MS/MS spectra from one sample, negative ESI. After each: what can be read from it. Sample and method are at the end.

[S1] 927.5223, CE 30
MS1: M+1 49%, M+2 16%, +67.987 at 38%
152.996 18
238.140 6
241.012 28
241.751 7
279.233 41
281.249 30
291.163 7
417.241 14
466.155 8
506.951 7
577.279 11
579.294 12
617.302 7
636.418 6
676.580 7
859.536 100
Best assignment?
[M-H+HCOONa]- of PI 36:3, C45H81O13P. Another ion of the same compound would help confirm this. (p = 0.93). Elutes at 10.0 min.
Fragment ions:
  m/z 279.233 C18H31O2-
  m/z 281.249 C18H33O2-

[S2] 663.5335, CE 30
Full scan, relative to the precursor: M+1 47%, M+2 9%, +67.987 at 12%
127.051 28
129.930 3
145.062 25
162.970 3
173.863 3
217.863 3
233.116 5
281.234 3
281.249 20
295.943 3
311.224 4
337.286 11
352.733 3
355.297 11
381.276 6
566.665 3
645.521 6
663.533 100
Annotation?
Likely formula C39H72N2O6 ([M-H]-, ion C39H71N2O6-). Likely class: Carboxylic acids and derivatives. (p = 0.93). Elutes at 9.9 min.
Fragment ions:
  m/z 127.051 C5H7N2O2-
  m/z 145.062 C5H9N2O3-
  m/z 281.249 C18H33O2-
  m/z 311.224 C18H31O4-
  m/z 337.286 C20H37N2O2-
  m/z 355.297 C20H39N2O3-
  m/z 381.276 C21H37N2O4-
  m/z 645.521 C39H69N2O5-
  m/z 663.533 C39H71N2O6- (precursor)
Ranked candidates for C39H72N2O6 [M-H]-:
  0.07 CCCCCCCCC=CCCCCCCCC(=O)OC(CCCCCCCC)CCCCCCC(=O)NC(CCC(N)=O)C(=O)O (in silico)
  0.05 CCCCCCCCC=CCCCCCCCC(=O)OCCCCCCCCCCCCCCCC(=O)NC(CCC(N)=O)C(=O)O (in silico)
  0.04 CCCCCCCCC=CCCCCCCCC(=O)OC(CCCCCCCCC)CCCCCC(=O)NC(CCC(N)=O)C(=O)O (in silico)
  0.84 not listed

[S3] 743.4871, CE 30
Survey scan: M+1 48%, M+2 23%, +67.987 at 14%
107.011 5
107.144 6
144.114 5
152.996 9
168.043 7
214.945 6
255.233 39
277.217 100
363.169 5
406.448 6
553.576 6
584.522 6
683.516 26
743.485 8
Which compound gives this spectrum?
PG 16:0_18:3, C40H73O10P, [M-H]-; phosphatidylglycerol (or its isomer BMP) by its class-specific fragments. Elutes at 9.8 min.
Fragment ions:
  m/z 152.996 C3H6O5P-
  m/z 255.233 C16H31O2-
  m/z 277.217 C18H29O2-
  m/z 743.485 C40H72O10P- (precursor)

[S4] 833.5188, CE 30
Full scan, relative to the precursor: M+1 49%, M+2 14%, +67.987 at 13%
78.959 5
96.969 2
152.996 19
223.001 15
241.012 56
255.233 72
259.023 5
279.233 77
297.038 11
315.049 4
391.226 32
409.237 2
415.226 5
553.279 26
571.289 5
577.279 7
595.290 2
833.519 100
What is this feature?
Lipid: PI 16:0_18:2 (C43H79O13P, [M-H]-). Elutes at 10.0 min.
Fragment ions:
  m/z 78.959 O3P-
  m/z 152.996 C3H6O5P-
  m/z 223.001 C6H8O7P-
  m/z 241.012 C6H10O8P-
  m/z 255.233 C16H31O2-
  m/z 259.023 C6H12O9P-
  m/z 279.233 C18H31O2-
  m/z 297.038 C9H14O9P-
  m/z 415.226 C21H36O6P-
  m/z 553.279 C25H46O11P-
  m/z 571.289 C25H48O12P-
  m/z 577.279 C27H46O11P-
  m/z 833.519 C43H78O13P- (precursor)

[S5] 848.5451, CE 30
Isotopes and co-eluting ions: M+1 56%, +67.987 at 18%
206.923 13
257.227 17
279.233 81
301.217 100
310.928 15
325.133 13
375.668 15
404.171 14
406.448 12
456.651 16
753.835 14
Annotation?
Likely formula C46H78NO8P ([M+HCOO]-, ion C47H79NO10P-). Likely class: Glycerophospholipids. (p = 0.94). Elutes at 10.0 min.
Fragment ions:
  m/z 257.227 C19H29-
  m/z 279.233 C18H31O2-
  m/z 301.217 C20H29O2-
  m/z 325.133 C19H19NO4-•

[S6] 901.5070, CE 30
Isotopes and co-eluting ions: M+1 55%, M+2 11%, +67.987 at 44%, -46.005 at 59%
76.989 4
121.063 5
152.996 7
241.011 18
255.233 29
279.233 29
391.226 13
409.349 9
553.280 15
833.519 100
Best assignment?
Ion formula C44H79NaO15P-; adduct and structure open. Likely class: Glycerophospholipids. Another ion of the same compound would help confirm this. (p = 0.98). Elutes at 10.0 min.
Fragment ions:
  m/z 121.063 C6H10NaO-
  m/z 255.233 C16H31O2-
  m/z 279.233 C18H31O2-
  m/z 409.349 C29H45O-
  m/z 553.280 C25H46O11P-

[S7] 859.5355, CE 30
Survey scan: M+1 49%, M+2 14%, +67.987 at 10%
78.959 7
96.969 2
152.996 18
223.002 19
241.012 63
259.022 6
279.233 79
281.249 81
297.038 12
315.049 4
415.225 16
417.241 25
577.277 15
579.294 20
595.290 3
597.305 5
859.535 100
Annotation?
[M-H]- of PI 18:1_18:2, C45H81O13P (rule-based lipid annotation). Possibly an in-source product of S1. Elutes at 9.9 min.
Fragment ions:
  m/z 78.959 O3P-
  m/z 152.996 C3H6O5P-
  m/z 223.002 C6H8O7P-
  m/z 241.012 C6H10O8P-
  m/z 259.022 C6H12O9P-
  m/z 279.233 C18H31O2-
  m/z 281.249 C18H33O2-
  m/z 297.038 C9H14O9P-
  m/z 315.049 C9H16O10P-
  m/z 415.225 C21H36O6P-
  m/z 577.277 C27H46O11P-
  m/z 579.294 C27H48O11P-
  m/z 597.305 C27H50O12P-
  m/z 859.535 C45H80O13P- (precursor)

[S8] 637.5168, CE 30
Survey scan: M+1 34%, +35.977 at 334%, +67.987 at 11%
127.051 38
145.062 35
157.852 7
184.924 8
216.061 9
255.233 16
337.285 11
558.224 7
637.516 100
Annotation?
Likely formula C37H70N2O6 ([M-H]-, ion C37H69N2O6-). Likely class: Carboxylic acids and derivatives. (p = 0.94). Elutes at 10.0 min.
Fragment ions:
  m/z 127.051 C5H7N2O2-
  m/z 145.062 C5H9N2O3-
  m/z 255.233 C16H31O2-
  m/z 337.285 C20H37N2O2-
  m/z 637.516 C37H69N2O6- (precursor)
Ranked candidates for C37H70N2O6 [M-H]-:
  0.09 CCCCCCCCCCCCCCCC(=O)OCCCCCCCCCCCCCCCC(=O)NC(CCC(N)=O)C(=O)O (in silico)
  0.09 CCCCCCCCCCCCCCCC(=O)OC(CCCCCCCC)CCCCCCC(=O)NC(CCC(N)=O)C(=O)O (in silico)
  0.03 CCCCCCCCCCCCCCCC(=O)OC(CCCCCCCCCCCCC)CC(=O)NC(CCC(N)=O)C(=O)O (in silico)
  0.79 not listed

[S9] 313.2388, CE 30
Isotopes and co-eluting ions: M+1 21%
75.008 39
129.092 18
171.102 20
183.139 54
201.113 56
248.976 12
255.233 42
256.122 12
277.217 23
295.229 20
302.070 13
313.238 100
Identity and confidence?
Ion formula C18H33O4-; adduct and structure open. Likely class: Fatty Acyls. (p = 1.00). Elutes at 10.0 min.
Fragment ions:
  m/z 75.008 C2H3O3-
  m/z 129.092 C7H13O2-
  m/z 171.102 C9H15O3-
  m/z 183.139 C11H19O2-
  m/z 201.113 C10H17O4-
  m/z 255.233 C16H31O2-
  m/z 277.217 C18H29O2-
  m/z 295.229 C18H31O3-
  m/z 313.238 C18H33O4- (precursor)

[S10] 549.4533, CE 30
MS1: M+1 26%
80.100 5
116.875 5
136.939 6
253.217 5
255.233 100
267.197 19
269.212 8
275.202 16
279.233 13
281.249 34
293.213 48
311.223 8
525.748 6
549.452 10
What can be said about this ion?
Ion formula C34H61O5-; adduct and structure open. Likely class: Fatty Acyls. (p = 0.97). Elutes at 9.9 min.
Fragment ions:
  m/z 253.217 C16H29O2-
  m/z 255.233 C16H31O2-
  m/z 267.197 C16H27O3-
  m/z 269.212 C16H29O3-
  m/z 275.202 C18H27O2-
  m/z 279.233 C18H31O2-
  m/z 281.249 C18H33O2-
  m/z 293.213 C18H29O3-
  m/z 311.223 C18H31O4-
  m/z 549.452 C34H61O5- (precursor)

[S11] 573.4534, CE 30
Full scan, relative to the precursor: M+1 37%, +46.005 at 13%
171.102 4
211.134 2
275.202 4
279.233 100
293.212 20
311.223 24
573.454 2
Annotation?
Likely formula C36H62O5 ([M-H]-, ion C36H61O5-). Likely class: Fatty Acyls. (p = 0.96). Elutes at 9.9 min.
Fragment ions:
  m/z 279.233 C18H31O2-
  m/z 293.212 C18H29O3-
  m/z 311.223 C18H31O4-
  m/z 573.454 C36H61O5- (precursor)
Ranked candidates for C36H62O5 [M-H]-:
  0.07 CCCCCC=CCC=CCCCCCCCC(=O)OC(C=CC1OC1CCCCCCCC(=O)O)CCCCC (in silico)
  0.04 CCC=CCC=CCC(O)CCCCCCCCC(=O)OC(CC=CCC=CCC)CCCCCCCCC(=O)O
  0.03 CCCCCC=CCC=CCCCCCCCC(=O)OC(CCCCCCCC(=O)O)C1OC1C=CCCCCC (in silico)
  0.86 not listed

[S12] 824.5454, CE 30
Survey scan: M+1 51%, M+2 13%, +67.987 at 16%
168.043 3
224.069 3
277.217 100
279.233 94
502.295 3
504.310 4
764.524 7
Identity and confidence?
Level 3: PC 18:2_18:3 | C44H78NO8P | [M+HCOO]-. Elutes at 9.9 min.
Fragment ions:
  m/z 277.217 C18H29O2-
  m/z 279.233 C18H31O2-
  m/z 764.524 C43H75NO8P-

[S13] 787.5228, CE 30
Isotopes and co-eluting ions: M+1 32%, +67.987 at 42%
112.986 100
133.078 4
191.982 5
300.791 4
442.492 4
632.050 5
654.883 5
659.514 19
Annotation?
Ion formula C39H77N2NaO10P-; adduct and structure open. Another ion of the same compound would help confirm this. (p = 0.96). Elutes at 10.0 min.
Fragment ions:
  m/z 112.986 C2H2NaO4-

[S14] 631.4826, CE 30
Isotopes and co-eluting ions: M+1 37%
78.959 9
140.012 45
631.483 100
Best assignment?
[M-H]- of PE-Cer 32:1;O2, C34H69N2O6P. (p = 0.93). Elutes at 9.9 min.
Fragment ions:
  m/z 78.959 O3P-
  m/z 140.012 C2H7NO4P-
  m/z 631.483 C34H68N2O6P- (precursor)

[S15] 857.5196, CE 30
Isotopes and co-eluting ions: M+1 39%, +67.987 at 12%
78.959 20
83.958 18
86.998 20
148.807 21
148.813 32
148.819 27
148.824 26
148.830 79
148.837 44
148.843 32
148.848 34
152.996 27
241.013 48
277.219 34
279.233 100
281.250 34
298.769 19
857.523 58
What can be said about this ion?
PI 36:4, C45H79O13P, [M-H]-; phosphatidylinositol by its class-specific fragments. Sum composition; the individual chains are not resolved. Elutes at 10.0 min.
Fragment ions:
  m/z 78.959 O3P-
  m/z 152.996 C3H6O5P-
  m/z 241.013 C6H10O8P-
  m/z 279.233 C18H31O2-
  m/z 281.250 C18H33O2-
  m/z 857.523 C45H78O13P- (precursor)

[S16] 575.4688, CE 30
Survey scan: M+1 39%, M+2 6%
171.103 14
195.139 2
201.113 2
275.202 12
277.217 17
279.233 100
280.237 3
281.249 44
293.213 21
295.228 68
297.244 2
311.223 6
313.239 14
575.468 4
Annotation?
Ion formula C36H63O5-; adduct and structure open. Likely class: Fatty Acyls. (p = 1.00). Elutes at 9.8 min.
Fragment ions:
  m/z 171.103 C9H15O3-
  m/z 275.202 C18H27O2-
  m/z 277.217 C18H29O2-
  m/z 279.233 C18H31O2-
  m/z 281.249 C18H33O2-
  m/z 293.213 C18H29O3-
  m/z 295.228 C18H31O3-
  m/z 311.223 C18H31O4-
  m/z 313.239 C18H33O4-
  m/z 575.468 C36H63O5- (precursor)

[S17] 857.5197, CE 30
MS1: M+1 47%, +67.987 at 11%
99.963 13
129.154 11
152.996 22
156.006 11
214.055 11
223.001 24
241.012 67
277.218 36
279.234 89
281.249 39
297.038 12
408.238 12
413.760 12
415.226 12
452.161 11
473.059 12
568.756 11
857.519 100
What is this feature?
Fragments are those of a phosphatidylinositol. Mass fits PI 36:4, C45H79O13P, as [M-H]-. Elutes at 9.8 min.
Fragment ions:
  m/z 152.996 C3H6O5P-
  m/z 156.006 C6H4O5-•
  m/z 223.001 C6H8O7P-
  m/z 241.012 C6H10O8P-
  m/z 277.218 C18H29O2-
  m/z 279.234 C18H31O2-
  m/z 281.249 C18H33O2-
  m/z 297.038 C9H14O9P-
  m/z 857.519 C45H78O13P- (precursor)

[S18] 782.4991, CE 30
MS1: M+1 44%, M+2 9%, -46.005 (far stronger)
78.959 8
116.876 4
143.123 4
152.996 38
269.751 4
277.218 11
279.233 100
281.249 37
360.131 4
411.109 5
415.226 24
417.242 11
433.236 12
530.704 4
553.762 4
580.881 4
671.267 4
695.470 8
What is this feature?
Lipid: PS 18:2_18:2 (C42H74NO10P, [M-H]-). Elutes at 9.9 min.
Fragment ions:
  m/z 78.959 O3P-
  m/z 152.996 C3H6O5P-
  m/z 277.218 C18H29O2-
  m/z 279.233 C18H31O2-
  m/z 281.249 C18H33O2-
  m/z 433.236 C21H38O7P-

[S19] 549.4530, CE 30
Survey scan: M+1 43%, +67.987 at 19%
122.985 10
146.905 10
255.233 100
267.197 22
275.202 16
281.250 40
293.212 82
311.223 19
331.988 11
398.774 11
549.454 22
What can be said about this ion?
Ion formula C34H61O5-; adduct and structure open. (p = 1.00). Elutes at 10.0 min.
Fragment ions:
  m/z 255.233 C16H31O2-
  m/z 267.197 C16H27O3-
  m/z 275.202 C18H27O2-
  m/z 281.250 C18H33O2-
  m/z 293.212 C18H29O3-
  m/z 311.223 C18H31O4-
  m/z 549.454 C34H61O5- (precursor)

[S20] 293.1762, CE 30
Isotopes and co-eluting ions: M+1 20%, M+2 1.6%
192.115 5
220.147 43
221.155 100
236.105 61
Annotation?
Precursor ion composition C17H25O4-; no structure assigned. Elutes at 9.9 min.
Fragment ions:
  m/z 220.147 C14H20O2-•
  m/z 221.155 C14H21O2-
  m/z 236.105 C13H16O4-•

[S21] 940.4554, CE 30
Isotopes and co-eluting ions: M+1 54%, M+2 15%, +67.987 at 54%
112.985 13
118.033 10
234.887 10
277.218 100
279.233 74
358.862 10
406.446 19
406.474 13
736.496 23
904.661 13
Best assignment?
Unassigned. Elutes at 10.0 min.

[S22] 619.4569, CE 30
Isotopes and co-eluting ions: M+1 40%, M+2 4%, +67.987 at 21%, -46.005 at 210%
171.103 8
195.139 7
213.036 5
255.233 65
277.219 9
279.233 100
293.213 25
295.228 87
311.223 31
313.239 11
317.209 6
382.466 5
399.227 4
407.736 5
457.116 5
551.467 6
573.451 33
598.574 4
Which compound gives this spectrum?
Ion formula C35H64NaO7-; adduct and structure open. Likely class: Fatty Acyls. Another ion of the same compound would help confirm this. (p = 0.98). Elutes at 10.0 min.
Fragment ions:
  m/z 171.103 C9H15O3-
  m/z 195.139 C12H19O2-
  m/z 255.233 C16H31O2-
  m/z 277.219 C18H29O2-
  m/z 279.233 C18H31O2-
  m/z 293.213 C18H29O3-
  m/z 295.228 C18H31O3-
  m/z 311.223 C18H31O4-
  m/z 313.239 C18H33O4-
  m/z 317.209 C18H30NaO3-
  m/z 573.451 C34H62NaO5-

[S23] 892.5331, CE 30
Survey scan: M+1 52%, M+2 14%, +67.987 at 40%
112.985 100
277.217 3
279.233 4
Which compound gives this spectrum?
Ion formula C46H80NNaO12P-; adduct and structure open. Another ion of the same compound would help confirm this. (p = 0.90). Elutes at 10.0 min.
Fragment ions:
  m/z 112.985 C2H2NaO4-
  m/z 279.233 C18H31O2-

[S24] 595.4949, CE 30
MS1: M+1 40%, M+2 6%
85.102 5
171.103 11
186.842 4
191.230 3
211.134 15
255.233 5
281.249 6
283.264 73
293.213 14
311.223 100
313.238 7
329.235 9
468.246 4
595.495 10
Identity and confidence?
Ion formula C36H67O6-; adduct and structure open. Likely class: Fatty Acyls. (p = 0.99). Elutes at 10.0 min.
Fragment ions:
  m/z 85.102 C6H13-
  m/z 171.103 C9H15O3-
  m/z 211.134 C12H19O3-
  m/z 255.233 C16H31O2-
  m/z 281.249 C18H33O2-
  m/z 283.264 C18H35O2-
  m/z 293.213 C18H29O3-
  m/z 311.223 C18H31O4-
  m/z 313.238 C18H33O4-
  m/z 329.235 C18H33O5-
  m/z 595.495 C36H67O6- (precursor)

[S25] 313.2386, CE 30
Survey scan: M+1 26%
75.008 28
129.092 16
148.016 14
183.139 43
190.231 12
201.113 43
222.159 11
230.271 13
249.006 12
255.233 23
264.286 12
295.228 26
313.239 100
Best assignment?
Ion formula C18H33O4-; adduct and structure open. Likely class: Fatty Acyls. Possibly formed in the source. (p = 1.00). Elutes at 9.9 min.
Fragment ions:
  m/z 75.008 C2H3O3-
  m/z 129.092 C7H13O2-
  m/z 183.139 C11H19O2-
  m/z 201.113 C10H17O4-
  m/z 255.233 C16H31O2-
  m/z 295.228 C18H31O3-
  m/z 313.239 C18H33O4- (precursor)

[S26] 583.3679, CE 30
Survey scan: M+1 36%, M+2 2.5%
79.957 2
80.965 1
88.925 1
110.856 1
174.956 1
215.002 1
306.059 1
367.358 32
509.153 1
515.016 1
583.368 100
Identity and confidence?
Likely formula C32H56O7S ([M-H]-, ion C32H55O7S-). (p = 0.91). Elutes at 9.8 min.
Fragment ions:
  m/z 367.358 C24H47O2-
  m/z 583.368 C32H55O7S- (precursor)
Ranked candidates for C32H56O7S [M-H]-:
  0.11 CCCCCCCCCCCCCCCCCCCCCCCC(=O)OCCc1ccc(O)c(OS(=O)(=O)O)c1 (in silico)
  0.03 CCCCCCCCCCCCCCCCCCCCCCCC(=O)OCCc1ccc(OS(=O)(=O)O)c(O)c1 (in silico)
  0.86 not listed

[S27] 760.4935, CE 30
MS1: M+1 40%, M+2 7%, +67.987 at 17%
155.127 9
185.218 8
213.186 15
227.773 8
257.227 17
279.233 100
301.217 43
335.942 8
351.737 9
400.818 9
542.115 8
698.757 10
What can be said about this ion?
[M-H]- of PE 38:7, C43H72NO8P. (p = 0.92). Elutes at 9.8 min.
Fragment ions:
  m/z 213.186 C13H25O2-
  m/z 257.227 C19H29-
  m/z 279.233 C18H31O2-
  m/z 301.217 C20H29O2-

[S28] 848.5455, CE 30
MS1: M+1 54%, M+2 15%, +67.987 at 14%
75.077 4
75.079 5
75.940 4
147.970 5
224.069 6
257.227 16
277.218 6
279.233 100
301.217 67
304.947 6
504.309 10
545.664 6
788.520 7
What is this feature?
PC 18:2_20:5, C46H78NO8P, [M+HCOO]-; phosphatidylcholine by its class-specific fragments. Elutes at 9.9 min.
Fragment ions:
  m/z 224.069 C7H15NO5P-
  m/z 257.227 C19H29-
  m/z 277.218 C18H29O2-
  m/z 279.233 C18H31O2-
  m/z 301.217 C20H29O2-
  m/z 504.309 C25H47NO7P-
  m/z 788.520 C45H75NO8P-

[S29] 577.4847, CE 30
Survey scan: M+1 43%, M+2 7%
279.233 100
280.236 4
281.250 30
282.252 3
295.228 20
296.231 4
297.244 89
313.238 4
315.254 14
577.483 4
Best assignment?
Ion formula C36H65O5-; adduct and structure open. Likely class: Fatty Acyls. (p = 1.00). Elutes at 9.9 min.
Fragment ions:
  m/z 279.233 C18H31O2-
  m/z 281.250 C18H33O2-
  m/z 295.228 C18H31O3-
  m/z 297.244 C18H33O3-
  m/z 315.254 C18H35O4-
  m/z 577.483 C36H65O5- (precursor)

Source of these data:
Organism: Helicoverpa armigera
Acquired on: Thermo Fusion Tribrid Orbitrap
Time: mid response (12-24 h)
Treatment: artificial diet (control)
Material: whole larvae
Medium: artificial diet
Method: negative mode
Sample: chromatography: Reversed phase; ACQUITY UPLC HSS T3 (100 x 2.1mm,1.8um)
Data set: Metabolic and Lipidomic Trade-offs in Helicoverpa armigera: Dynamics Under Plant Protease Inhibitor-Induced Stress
